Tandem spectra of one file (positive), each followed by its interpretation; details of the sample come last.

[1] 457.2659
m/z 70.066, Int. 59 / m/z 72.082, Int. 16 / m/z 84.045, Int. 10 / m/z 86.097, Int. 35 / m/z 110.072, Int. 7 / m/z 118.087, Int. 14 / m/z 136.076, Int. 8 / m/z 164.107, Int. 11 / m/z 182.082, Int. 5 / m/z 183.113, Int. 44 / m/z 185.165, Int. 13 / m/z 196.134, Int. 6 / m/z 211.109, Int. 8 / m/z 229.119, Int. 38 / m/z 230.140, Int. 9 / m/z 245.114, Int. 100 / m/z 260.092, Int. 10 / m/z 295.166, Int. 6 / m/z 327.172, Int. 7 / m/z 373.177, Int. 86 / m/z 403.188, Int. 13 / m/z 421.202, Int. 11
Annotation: Fragment formulas: 245.114 C10H17N2O5+, 229.119 C10H17N2O4+, 183.113 C9H15N2O2+, 70.066 C4H8N+. Likely formula C21H36N4O7 ([M+H]+, ion C21H37N4O7+). Confidence 0.97. It comes off at 6.5 min.

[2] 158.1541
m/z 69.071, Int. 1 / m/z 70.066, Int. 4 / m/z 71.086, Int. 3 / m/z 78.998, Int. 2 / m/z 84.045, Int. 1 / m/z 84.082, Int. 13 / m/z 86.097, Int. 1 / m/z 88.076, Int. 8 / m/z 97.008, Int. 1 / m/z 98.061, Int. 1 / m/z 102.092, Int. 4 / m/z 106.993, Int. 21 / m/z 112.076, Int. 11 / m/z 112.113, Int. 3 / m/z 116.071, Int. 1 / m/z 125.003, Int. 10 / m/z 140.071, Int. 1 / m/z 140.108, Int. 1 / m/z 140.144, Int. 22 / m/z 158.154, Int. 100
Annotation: Fragments: 140.144 C9H18N+, 88.076 C4H10NO+, 84.082 C5H10N+. Likely formula C9H19NO ([M+H]+, ion C9H20NO+). Confidence 0.97. It comes off at 6.5 min.

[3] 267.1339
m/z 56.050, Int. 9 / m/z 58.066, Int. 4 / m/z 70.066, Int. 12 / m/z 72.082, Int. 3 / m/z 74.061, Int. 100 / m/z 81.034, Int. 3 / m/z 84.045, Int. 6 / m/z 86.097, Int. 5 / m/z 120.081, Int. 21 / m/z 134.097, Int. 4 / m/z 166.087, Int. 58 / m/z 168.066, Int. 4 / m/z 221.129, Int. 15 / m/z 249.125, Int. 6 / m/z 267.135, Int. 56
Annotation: Assigned ions: 166.087 C9H12NO2+, 74.061 C3H8NO+. Putatively H-Thr-Phe-OH (C13H18N2O4, [M+H]+): CC(O)C(N)C(=O)NC(Cc1ccccc1)C(=O)O. Belongs to Carboxylic acids and derivatives. It comes off at 6.5 min.

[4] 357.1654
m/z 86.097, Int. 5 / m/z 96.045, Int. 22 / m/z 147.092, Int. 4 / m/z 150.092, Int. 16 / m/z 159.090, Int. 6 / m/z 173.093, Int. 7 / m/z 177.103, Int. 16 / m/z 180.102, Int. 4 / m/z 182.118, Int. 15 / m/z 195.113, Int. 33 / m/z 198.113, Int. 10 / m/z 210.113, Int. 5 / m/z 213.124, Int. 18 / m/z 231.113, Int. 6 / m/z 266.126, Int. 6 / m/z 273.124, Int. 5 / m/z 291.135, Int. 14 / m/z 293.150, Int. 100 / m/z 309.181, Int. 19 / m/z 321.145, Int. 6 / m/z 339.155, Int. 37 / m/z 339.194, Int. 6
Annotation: Assigned ions: 293.150 C15H21N2O4+, 195.113 C10H15N2O2+, 96.045 C5H6NO+. The ion is C16H25N2O7+. Confidence 0.99. It comes off at 6.5 min.

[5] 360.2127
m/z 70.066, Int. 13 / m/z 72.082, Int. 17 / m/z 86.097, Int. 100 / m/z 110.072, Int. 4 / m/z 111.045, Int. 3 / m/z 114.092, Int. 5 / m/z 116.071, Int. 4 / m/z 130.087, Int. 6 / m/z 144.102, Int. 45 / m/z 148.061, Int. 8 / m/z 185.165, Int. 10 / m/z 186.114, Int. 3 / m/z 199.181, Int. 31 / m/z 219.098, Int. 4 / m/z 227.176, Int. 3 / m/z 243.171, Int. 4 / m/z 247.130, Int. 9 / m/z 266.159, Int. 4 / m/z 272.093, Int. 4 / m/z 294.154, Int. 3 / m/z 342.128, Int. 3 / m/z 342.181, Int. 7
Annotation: Assigned ions: 144.102 C7H14NO2+, 86.097 C5H12N+. Likely formula C16H29N3O6 ([M+H]+, ion C16H30N3O6+). Confidence 1.00. It comes off at 6.5 min.
Structure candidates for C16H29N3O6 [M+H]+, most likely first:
Leu-Val-Glu, CC(C)CC(N)C(=O)NC(C(=O)NC(CCC(=O)O)C(=O)O)C(C)C (0.06)
Ile-Ile-Asp, CCC(C)C(N)C(=O)NC(C(=O)NC(CC(=O)O)C(=O)O)C(C)CC (0.06)
Leu-Leu-Asp, CC(C)CC(N)C(=O)NC(CC(C)C)C(=O)NC(CC(=O)O)C(=O)O (0.06)
Leu-Ile-Asp, CCC(C)C(NC(=O)C(N)CC(C)C)C(=O)NC(CC(=O)O)C(=O)O (0.04)
something else (0.78)

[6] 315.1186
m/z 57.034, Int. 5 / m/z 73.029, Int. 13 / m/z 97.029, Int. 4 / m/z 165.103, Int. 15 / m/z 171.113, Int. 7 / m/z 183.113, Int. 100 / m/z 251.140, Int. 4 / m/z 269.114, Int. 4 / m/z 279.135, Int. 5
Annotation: Fragments: 183.113 C9H15N2O2+, 165.103 C9H13N2O+, 73.029 C3H5O2+. Likely formula C13H18N2O7 ([M+H]+, ion C13H19N2O7+). Confidence 0.74. It comes off at 6.5 min.
Structure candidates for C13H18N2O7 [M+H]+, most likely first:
2-(4-ethoxy-2-nitroanilino)oxane-3,4,5-triol, CCOc1ccc(NC2OCC(O)C(O)C2O)c([N+](=O)[O-])c1 (0.28)
something else (0.72)

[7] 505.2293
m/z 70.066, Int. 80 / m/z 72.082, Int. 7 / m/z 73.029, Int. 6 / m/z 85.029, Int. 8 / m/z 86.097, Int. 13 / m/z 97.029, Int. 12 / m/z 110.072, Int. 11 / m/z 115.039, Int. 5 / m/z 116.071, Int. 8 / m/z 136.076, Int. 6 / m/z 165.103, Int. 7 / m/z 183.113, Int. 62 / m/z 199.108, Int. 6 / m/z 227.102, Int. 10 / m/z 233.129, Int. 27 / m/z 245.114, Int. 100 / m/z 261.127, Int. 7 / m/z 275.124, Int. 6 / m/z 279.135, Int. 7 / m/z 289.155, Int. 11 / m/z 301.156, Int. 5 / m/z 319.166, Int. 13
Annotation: Assigned ions: 245.114 C10H17N2O5+, 233.129 C13H17N2O2+, 183.113 C9H15N2O2+, 70.066 C4H8N+. Likely formula C24H32N4O8 ([M+H]+, ion C24H33N4O8+). Class: Polypeptides. Confidence 0.98. It comes off at 6.5 min.
Structure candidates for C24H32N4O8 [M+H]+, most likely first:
O=C(O)CCC(NC(=O)C1CCCN1C(=O)C(Cc1ccc(O)cc1)NC(=O)C1CCCN1)C(=O)O (in silico) (0.16)
something else (0.84)

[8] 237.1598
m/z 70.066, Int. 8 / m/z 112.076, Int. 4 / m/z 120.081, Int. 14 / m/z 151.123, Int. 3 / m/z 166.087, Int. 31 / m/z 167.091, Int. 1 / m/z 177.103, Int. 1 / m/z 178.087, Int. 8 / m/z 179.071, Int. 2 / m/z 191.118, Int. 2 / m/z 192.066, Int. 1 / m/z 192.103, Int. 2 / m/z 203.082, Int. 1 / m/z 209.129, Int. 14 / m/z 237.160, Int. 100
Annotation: Peaks explained: 209.129 C11H17N2O2+, 166.087 C9H12NO2+, 120.081 C8H10N+, 70.066 C4H8N+. The ion is C13H21N2O2+. Confidence 0.98. It comes off at 6.5 min.

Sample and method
Source given for the study: cereal vinegar sediment (food)
Acquired on: Q Exactive HF-X
Sample: extract: 80% methanol; material: cereal vinegar sediment; method: positive mode, HSS T3, Q Exactive HF-X
Dataset: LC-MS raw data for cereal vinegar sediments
Keywords: cereal vinegar sediment, LC-MS
